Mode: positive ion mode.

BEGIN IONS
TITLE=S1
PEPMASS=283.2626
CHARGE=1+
266.2555 12
265.2520 42 C18H33O+ loss of H2O
248.2449 21
247.2416 81 C18H31+ loss of 2 H2O
195.1741 13 C13H23O+ loss of C5H12O
191.1792 23
181.1584 19 C12H21O+ loss of C6H14O
177.1636 35
167.1429 24 C11H19O+ loss of C7H16O
163.1479 50
153.1272 35 C10H17O+ loss of C8H18O
151.1480 11 C11H19+ loss of C7H16O2
149.1323 69 C11H17+ loss of C7H18O2
143.1065 10 C8H15O2+ loss of C10H20
139.1116 42 C9H15O+ loss of C9H20O
137.1323 16 C10H17+ loss of C8H18O2
136.1200 11
135.1167 85 C10H15+ loss of C8H20O2
129.0911 14 C7H13O2+ loss of C11H22
125.1324 11 C9H17+ loss of C9H18O2
125.0961 38
123.1168 29 C9H15+ loss of C9H20O2
121.1012 75
115.0755 16 C6H11O2+ loss of C12H24
111.1170 38 C8H15+ loss of C10H20O2
111.0806 34 C7H11O+ loss of C11H24O
109.1014 56 C8H13+ loss of C10H22O2
107.0858 55 C8H11+ loss of C10H24O2
97.1015 98 C7H13+ loss of C11H22O2
97.0651 42 C6H9O+ loss of C12H26O
95.0859 93 C7H11+ loss of C11H24O2
93.0703 44 C7H9+ loss of C11H26O2
85.1016 63 C6H13+ loss of C12H22O2
83.0860 100 C6H11+
81.0704 84 C6H9+
79.0547 19 C6H7+
END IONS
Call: The ion is C18H35O2+. Observed at 329 s.

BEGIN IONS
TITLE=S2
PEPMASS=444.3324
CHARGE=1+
428.3087 11
427.3060 28 C24H43O6+ loss of NH3
316.1830 25
315.1797 100 C16H27O6+ loss of C8H19N
299.1608 9
277.2159 17
233.1898 18 C16H25O+
209.1202 21 C15H15N+•
199.0728 11
177.1142 10
165.0909 45 C10H13O2+
159.1167 6 C12H15+
149.0962 8
147.1167 7 C11H15+
147.0822 11
135.1170 7 C10H15+
133.0859 57
125.0962 10
123.1169 7 C9H15+
123.0804 7
122.0697 7
121.1028 10
121.0649 66 C8H9O+
119.0870 7
111.0808 6 C7H11O+
109.1015 14 C8H13+
109.0653 7 C7H9O+
107.0858 13 C8H11+
97.0661 6
95.0859 17 C7H11+
95.0496 11 C6H7O+
93.0703 14 C7H9+
89.0602 76
87.0445 6 C4H7O2+
83.0869 8
81.0704 13 C6H9+
END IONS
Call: The ion is C24H46NO6+. Class: Benzene and substituted derivatives. Observed at 319 s.

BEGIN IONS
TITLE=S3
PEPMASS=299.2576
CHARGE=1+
299.2583 55 precursor
281.2473 13 C18H33O2+ loss of H2O
263.2366 36 C18H31O+ loss of 2 H2O
253.2520 21 C17H33O+ loss of CH2O2
245.2262 41 C18H29+ loss of 3 H2O
179.1431 13
175.1481 16
163.1481 18 C12H19+ loss of C6H16O3
161.1323 25 C12H17+ loss of C6H18O3
151.1500 14
151.1116 14 C10H15O+ loss of C8H20O2
149.1324 21 C11H17+ loss of C7H18O3
147.1167 26 C11H15+ loss of C7H20O3
141.1273 39 C9H17O+ loss of C9H18O2
137.1341 21
135.1168 25 C10H15+ loss of C8H20O3
133.1011 35
127.1119 25 C8H15O+ loss of C10H20O2
125.1326 16 C9H17+ loss of C9H18O3
123.1169 47 C9H15+ loss of C9H20O3
121.1013 32
119.0856 22 C9H11+ loss of C9H24O3
113.0963 19 C7H13O+ loss of C11H22O2
111.1171 50 C8H15+ loss of C10H20O3
111.0807 12 C7H11O+ loss of C11H24O2
109.1014 72 C8H13+ loss of C10H22O3
107.0858 25 C8H11+ loss of C10H24O3
105.0701 15 C8H9+ loss of C10H26O3
99.0808 28 C6H11O+
97.1016 100 C7H13+
95.0859 96 C7H11+
93.0703 23 C7H9+
85.1017 24 C6H13+
85.0653 14 C5H9O+
83.0861 97 C6H11+
81.0704 91 C6H9+
END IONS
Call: The ion is C18H35O3+. Observed at 331 s.

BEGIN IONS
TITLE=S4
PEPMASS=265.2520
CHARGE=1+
265.2521 100 precursor
249.1478 17
248.2452 13
247.2416 49 C18H31+ loss of H2O
225.1270 10
191.1793 9 C14H23+ loss of C4H10O
177.1637 10 C13H21+ loss of C5H12O
165.1637 7 C12H21+ loss of C6H12O
163.1479 15 C12H19+ loss of C6H14O
151.1479 9 C11H19+ loss of C7H14O
149.1323 28 C11H17+ loss of C7H16O
139.1115 5 C9H15O+ loss of C9H18
137.1324 10 C10H17+ loss of C8H16O
136.1200 4
135.1167 41 C10H15+ loss of C8H18O
133.1011 4
125.1324 4 C9H17+ loss of C9H16O
125.0962 6
123.1169 21 C9H15+ loss of C9H18O
122.1045 5
121.1012 43
111.1170 22 C8H15+ loss of C10H18O
111.0806 9 C7H11O+ loss of C11H22
109.1014 46 C8H13+ loss of C10H20O
107.0858 23 C8H11+ loss of C10H22O
99.0808 6 C6H11O+ loss of C12H22
97.1015 47 C7H13+ loss of C11H20O
97.0652 10 C6H9O+ loss of C12H24
96.0893 6
95.0859 67 C7H11+ loss of C11H22O
93.0703 20 C7H9+ loss of C11H24O
85.1016 9 C6H13+ loss of C12H20O
85.0653 7 C5H9O+ loss of C13H24
83.0860 49 C6H11+ loss of C12H22O
81.0704 53 C6H9+ loss of C12H24O
79.0548 10 C6H7+ loss of C12H26O
END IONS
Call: The ion is C18H33O+. Class: Fatty Acyls. Observed at 329 s.

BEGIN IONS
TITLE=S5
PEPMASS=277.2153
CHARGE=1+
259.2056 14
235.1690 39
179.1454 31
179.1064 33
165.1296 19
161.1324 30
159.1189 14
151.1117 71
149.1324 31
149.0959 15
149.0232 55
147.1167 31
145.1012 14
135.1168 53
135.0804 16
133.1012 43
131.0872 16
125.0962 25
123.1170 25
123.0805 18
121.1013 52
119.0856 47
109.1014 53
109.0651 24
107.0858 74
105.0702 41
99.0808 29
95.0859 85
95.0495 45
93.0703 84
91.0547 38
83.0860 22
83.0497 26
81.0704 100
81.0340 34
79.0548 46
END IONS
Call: Unassigned. Observed at 320 s.

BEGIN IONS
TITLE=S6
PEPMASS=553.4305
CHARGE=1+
509.4047 3
447.3461 3
327.2004 2
177.1120 15 C8H17O4+
134.0892 5
133.0859 60
127.1483 2
117.0912 5 C6H13O2+
113.1327 3
111.1170 4
99.1172 4
97.1016 3
90.0635 5
89.0602 100 C4H9O2+
87.0445 6 C4H7O2+
85.1017 27 C6H13+
83.0861 3
END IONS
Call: The ion is C29H61O9+. Class: Organooxygen compounds. Observed at 332 s.

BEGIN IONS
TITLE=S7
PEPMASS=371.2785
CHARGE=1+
371.2766 100 precursor
337.2730 2
335.3000 2
268.2630 3
227.1310 3
189.1150 3
163.1479 2
161.1326 3
151.1484 2
151.1138 3
149.1324 3 C11H17+
147.1171 2 C11H15+
137.1325 3 C10H17+
135.1168 4 C10H15+
133.1029 4
127.1134 2
125.0962 6
123.1169 7 C9H15+
123.0806 2
121.1013 6
121.0650 2
119.0870 3
111.1183 2
111.0807 2 C7H11O+
109.1014 12 C8H13+
107.0858 5 C8H11+
105.0702 2 C8H9+
99.0810 3
97.1015 7 C7H13+
97.0654 2 C6H9O+
95.0859 13 C7H11+
93.0713 5
91.0556 2
85.0653 2 C5H9O+
83.0860 6 C6H11+
81.0704 10 C6H9+
END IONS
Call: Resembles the [M+H]+ spectrum of FA 18:1;O2 (m/z 315.2530); the precursor differs by +C3H4O. Formula C21H38O5, [M+H]+. The scaffold is a hypothesis. Observed at 326 s.

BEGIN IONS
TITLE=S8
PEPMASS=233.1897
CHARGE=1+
233.1897 100 precursor
218.1620 2
217.1982 2
217.1586 11 C15H21O+ loss of CH4
215.1827 1
179.1064 1
177.1298 1
175.1504 1
175.1117 1 C12H15O+ loss of C4H10
173.1346 1
163.1502 1
161.1329 1 C12H17+ loss of C4H8O
161.0982 1
159.1186 1
151.1134 1
149.1324 1 C11H17+ loss of C5H8O
147.1186 1
137.1337 1
135.1167 2 C10H15+ loss of C6H10O
133.1012 2
133.0666 1
131.0870 1
123.1168 1 C9H15+ loss of C7H10O
121.1013 2
119.0857 1 C9H11+ loss of C7H14O
109.1014 2 C8H13+ loss of C8H12O
107.0858 2 C8H11+ loss of C8H14O
105.0701 1 C8H9+ loss of C8H16O
105.0349 1
97.1026 1
95.0859 3 C7H11+ loss of C9H14O
95.0505 1
93.0713 1
83.0868 1
81.0704 2 C6H9+ loss of C10H16O
79.0554 1
END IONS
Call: Best ion formula, uncertain: C16H25O+. May be an in-source fragment of S2. Observed at 321 s.

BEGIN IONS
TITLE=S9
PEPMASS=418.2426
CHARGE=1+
299.1485 8 C15H23O6+ loss of C5H13NO2
272.0840 5
271.0808 31
243.0858 11 C11H15O6+ loss of C9H21NO2
225.0756 6 C11H13O5+ loss of C9H23NO3
216.0217 5
215.0184 48 C8H7O7+
197.0804 2
197.0079 3
188.0270 9
187.0236 100 C7H7O6+
170.0162 4
169.0130 47 C7H5O5+
160.0320 3
159.0287 46 C6H7O5+
142.0213 4
141.0181 53 C6H5O4+
135.1166 3
133.1009 3
133.0859 3
125.0961 2
123.1169 3
123.0807 2
123.0077 13
121.1013 3
119.0855 3
109.1014 5 C8H13+
109.0650 3
107.0859 4 C8H11+
97.0287 3
95.0859 7 C7H11+
93.0703 3
89.0602 7 C4H9O2+
85.1017 2
83.0860 2
81.0705 5 C6H9+
END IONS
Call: Likely formula C20H32O8 ([M+NH4]+, ion C20H36NO8+). Class: Carboxylic acids and derivatives. Observed at 324 s.

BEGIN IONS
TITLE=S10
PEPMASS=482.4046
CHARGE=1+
466.3819 8
465.3781 21 C25H53O7+ loss of NH3
315.2891 3
284.1781 4
283.1747 28 C12H27O7+ loss of C13H29N
271.2625 3
239.1487 4
221.1382 3
195.1227 4
183.2107 4
178.1155 2
177.1120 20
134.0893 5
133.0859 66
127.1483 2
117.0912 3
113.1327 4 C8H17+
111.1170 3
99.1171 4 C7H15+
97.1017 2
90.0635 4
89.0602 100
87.0446 3
85.1017 25 C6H13+
83.0860 2
END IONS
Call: Likely formula C25H52O7 ([M+NH4]+, ion C25H56NO7+). Class: Organooxygen compounds. Observed at 334 s.
Structure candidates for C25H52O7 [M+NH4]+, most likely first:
- 30% CCCCCCCCCCCCCOCCOCCOCCOCCOCCOCCO
- 9% CC(C)CCCCCCCCCCOCCOCCOCCOCCOCCOCCO
- 61% none of these

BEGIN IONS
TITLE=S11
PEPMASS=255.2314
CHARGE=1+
255.2318 17 precursor
237.2212 38 C16H29O+ loss of H2O
220.2138 16
219.2105 86 C16H27+ loss of 2 H2O
181.1585 13 C12H21O+ loss of C4H10O
177.1637 14 C13H21+ loss of C3H10O2
167.1429 19 C11H19O+ loss of C5H12O
163.1479 42
153.1272 29 C10H17O+ loss of C6H14O
149.1324 61
139.1117 36 C9H15O+ loss of C7H16O
137.1324 23 C10H17+ loss of C6H14O2
136.1202 10
135.1167 67 C10H15+ loss of C6H16O2
129.0911 9 C7H13O2+ loss of C9H18
125.0961 31
123.1169 40 C9H15+ loss of C7H16O2
121.1013 63
115.0756 11 C6H11O2+ loss of C10H20
113.0963 11 C7H13O+ loss of C9H18O
111.1170 28 C8H15+ loss of C8H16O2
111.0807 31 C7H11O+ loss of C9H20O
111.0456 14
109.1015 58 C8H13+ loss of C8H18O2
107.0858 50 C8H11+ loss of C8H20O2
99.0808 16 C6H11O+ loss of C10H20O
97.1016 78 C7H13+ loss of C9H18O2
97.0652 37 C6H9O+ loss of C10H22O
95.0859 90 C7H11+ loss of C9H20O2
93.0703 39 C7H9+ loss of C9H22O2
85.1017 33 C6H13+ loss of C10H18O2
85.0653 12 C5H9O+ loss of C11H22O
83.0861 100 C6H11+ loss of C10H20O2
83.0497 9 C5H7O+ loss of C11H24O
81.0704 81 C6H9+ loss of C10H22O2
79.0548 17 C6H7+ loss of C10H24O2
END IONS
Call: The ion is C16H31O2+. Class: Fatty Acyls. Observed at 322 s.

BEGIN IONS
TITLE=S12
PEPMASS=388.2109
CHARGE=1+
263.2415 3
164.0787 9
163.0752 100 C10H11O2+
149.1344 3
147.1167 3
135.1183 3
133.1028 3
125.0962 4
123.1168 3
121.1013 5
119.0860 3
111.1183 2
111.0820 4
109.1015 7 C8H13+
109.0663 2
107.0871 5
106.0383 2
105.0338 30 C7H5O+
99.0818 2
97.1015 4 C7H13+
97.0662 3
95.0860 10 C7H11+
95.0506 2
93.0704 4 C7H9+
91.0556 2
85.0662 2
83.0869 4
81.0705 8 C6H9+
79.0555 2
END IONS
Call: The ion is C22H30NO5+. Observed at 320 s.

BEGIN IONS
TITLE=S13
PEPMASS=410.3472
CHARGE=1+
394.3235 7
393.3277 23
243.2356 5
239.1486 25 C10H23O6+ loss of C11H25N
177.1123 13
159.1169 5 C12H15+
151.0985 5
149.1326 4 C11H17+
147.1168 5 C11H15+
145.1011 4 C11H13+
137.1325 4 C10H17+
137.0960 4 C9H13O+
135.1185 7
134.0911 4
133.0859 60
125.0962 5
123.1169 8 C9H15+
123.0805 6
121.1013 10
119.0871 6
109.1015 18 C8H13+
109.0651 5 C7H9O+
107.0858 10 C8H11+
105.0701 4 C8H9+
99.0808 4 C6H11O+
97.1016 9 C7H13+
97.0663 4
95.0859 16 C7H11+
95.0506 4
93.0703 8 C7H9+
90.0645 5
89.0602 100
87.0445 4 C4H7O2+
85.1017 23 C6H13+
83.0861 9 C6H11+
81.0704 15 C6H9+
END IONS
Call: Likely formula C21H44O6 ([M+NH4]+, ion C21H48NO6+). Class: Organooxygen compounds. Observed at 325 s.
Structure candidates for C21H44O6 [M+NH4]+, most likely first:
- 22% 2-[2-[2-[2-(2-undecoxyethoxy)ethoxy]ethoxy]ethoxy]ethanol, CCCCCCCCCCCOCCOCCOCCOCCOCCO
- 13% CCCCCCCCCC(C)OCCOCCOCCOCCOCCO
- 65% none of these

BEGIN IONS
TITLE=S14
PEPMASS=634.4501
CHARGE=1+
617.4307 10
539.4128 7
291.2314 19 C19H31O2+
247.2053 14 C17H27O+
184.0733 7
177.1122 21 C8H17O4+
165.0932 10
163.1118 7 C11H15O+
149.0962 10
147.1169 7
147.0805 9 C10H11O+
145.1012 6
137.1326 7
135.1186 6
135.0804 7
133.0860 66
131.0705 6 C6H11O3+
125.0961 9
123.0807 7
121.1014 9
121.0649 13 C8H9O+
119.0857 8 C9H11+
109.1014 13
109.0663 6
107.0859 14
105.0703 6
97.1017 5
97.0652 6
95.0859 13
95.0496 6 C6H7O+
93.0713 9
89.0602 100 C4H9O2+
87.0446 17 C4H7O2+
85.1017 15 C6H13+
83.0862 6
81.0704 8
END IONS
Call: Formula C33H60O10, ion [M+NH4]+. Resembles Nonoxynol-9 (CCCCCCCCCc1ccc(OCCOCCOCCOCCOCCOCCOCCOCCOCCO)cc1) but not peak for peak; possibly an isomer. Belongs to Benzenoids / Phenol ethers. Observed at 327 s.

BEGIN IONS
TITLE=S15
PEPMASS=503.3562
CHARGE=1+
503.3552 100 precursor
485.3470 4 C25H50NaO7+ loss of H2O
407.3362 5 C22H47O6+ loss of C3H5NaO2
359.2427 5
343.2478 12
217.1466 6
201.1479 7 C11H21O3+
149.0965 4
147.1186 3
145.1031 3
143.1085 5
135.1168 4 C10H15+
135.0803 3
133.1028 5
133.0859 10
127.1118 9 C8H15O+
125.0962 17
123.0806 4
121.1027 6
121.0650 6 C8H9O+
119.0856 4 C9H11+
111.0819 4
109.1014 10 C8H13+
109.0651 3 C7H9O+
107.0858 9 C8H11+
105.0702 4 C8H9+
97.1016 11 C7H13+
95.0859 9 C7H11+
95.0497 3 C6H7O+
93.0703 9 C7H9+
89.0602 17 C4H9O2+
87.0453 3
85.1016 6 C6H13+
83.0860 6 C6H11+
81.0705 9 C6H9+
79.0549 4 C6H7+
END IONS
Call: Likely formula C25H52O8 ([M+Na]+, ion C25H52NaO8+). Class: Organooxygen compounds. This ion alone may not settle the call. Observed at 322 s.

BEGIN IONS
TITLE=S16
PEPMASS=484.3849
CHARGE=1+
467.3628 10
447.3468 5
327.2006 8 C14H31O8+ loss of C10H23N
313.2734 6
273.2420 5
229.2159 7 C14H29O2+
177.1121 18 C8H17O4+
165.0909 4 C10H13O2+
149.0965 4
135.1168 4
134.0894 4
133.0859 58
125.0961 6
123.1167 4
123.0805 5
121.1013 5
121.0649 12 C8H9O+
119.0858 4 C9H11+
117.0912 5 C6H13O2+
111.0807 4 C7H11O+
109.1015 8 C8H13+
109.0651 4
107.0858 8 C8H11+
99.0807 4
97.1015 6 C7H13+
97.0651 5 C6H9O+
95.0860 10 C7H11+
95.0495 4
93.0703 9 C7H9+
90.0635 5
89.0602 100 C4H9O2+
87.0445 8 C4H7O2+
85.1017 27 C6H13+
83.0861 7 C6H11+
81.0704 8 C6H9+
80.0549 4
END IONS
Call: Likely formula C24H50O8 ([M+NH4]+, ion C24H54NO8+). Class: Organooxygen compounds. Observed at 315 s.
Structure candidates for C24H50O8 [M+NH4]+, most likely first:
- 50% CCCCCCCCCCOCCOCCOCCOCCOCCOCCOCCO
- 50% none of these

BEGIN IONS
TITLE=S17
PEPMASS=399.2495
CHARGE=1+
399.2539 6 precursor
383.2819 3
300.1645 6
299.1614 40 C12H28O6P+ loss of C6H12O
296.2944 3
271.1537 25
243.0992 3
209.1171 3
200.0762 9
199.0728 100 C6H16O5P+
189.1121 4 C9H17O4+
165.0933 11
149.1325 3
143.0103 16 C2H8O5P+
135.1168 4 C10H15+
133.1028 3
133.0861 7
125.0977 8
125.0000 6 C2H6O4P+
123.1185 6
123.0822 3
121.1012 5
121.0649 14 C8H9O+
119.0872 4
111.0807 3
109.1014 14 C8H13+
107.0871 6
101.0964 35 C6H13O+
98.9845 16 H4O4P+
97.1016 8 C7H13+
97.0653 3
95.0860 11 C7H11+
93.0713 5
89.0602 13 C4H9O2+
83.0861 31 C6H11+
81.0704 9 C6H9+
END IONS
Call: [M+H]+ of C18H39O7P: Tri(butoxyethyl)phosphate, CCCCOCCOP(=O)(OCCOCCCC)OCCOCCCC, or an isomer much like it. Class: Organic phosphoric acids and derivatives. Observed at 321 s.
Structure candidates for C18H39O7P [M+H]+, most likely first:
- 43% Tri(butoxyethyl)phosphate, CCCCOCCOP(=O)(OCCOCCCC)OCCOCCCC
- 57% none of these

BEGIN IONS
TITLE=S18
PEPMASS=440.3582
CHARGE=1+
424.3350 6
423.3312 20 C22H47O7+ loss of NH3
283.1749 13 C12H27O7+ loss of C10H23N
273.2422 4
229.2159 8 C14H29O2+
185.1896 3
177.1121 16 C8H17O4+
147.1168 3
141.1637 3
137.0960 3
135.1168 4 C10H15+
134.0894 4
133.0860 52
127.1119 3
125.0962 5
123.1169 5 C9H15+
123.0805 5
121.1013 6
119.0857 3
117.0913 4
111.0806 3
109.1015 11 C8H13+
109.0651 3
107.0859 6 C8H11+
99.0444 3
97.1016 4
97.0653 3
95.0859 11 C7H11+
95.0496 3
93.0703 5 C7H9+
90.0636 5
89.0602 100 C4H9O2+
87.0445 3
85.1017 22 C6H13+
83.0861 7 C6H11+
81.0704 8 C6H9+
END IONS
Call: Likely formula C22H46O7 ([M+NH4]+, ion C22H50NO7+). Class: Organooxygen compounds. Observed at 315 s.
Structure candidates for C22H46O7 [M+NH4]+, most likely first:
- 45% CCCCCCCCCCOCCOCCOCCOCCOCCOCCO
- 6% CC(C)CCCCCCCOCCOCCOCCOCCOCCOCCO
- 49% none of these

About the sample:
Species named by the depositors: Bike
Mass spectrometer: Q Exactive
Study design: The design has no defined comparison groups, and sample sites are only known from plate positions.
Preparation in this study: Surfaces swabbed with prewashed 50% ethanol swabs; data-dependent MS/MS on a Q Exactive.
Extract: 50% ethanol swab
Setting: bike and helmet surfaces
Material: swab of bike, helmet or lock surface
Data set: Wide MS Course Human Habitat Group 1
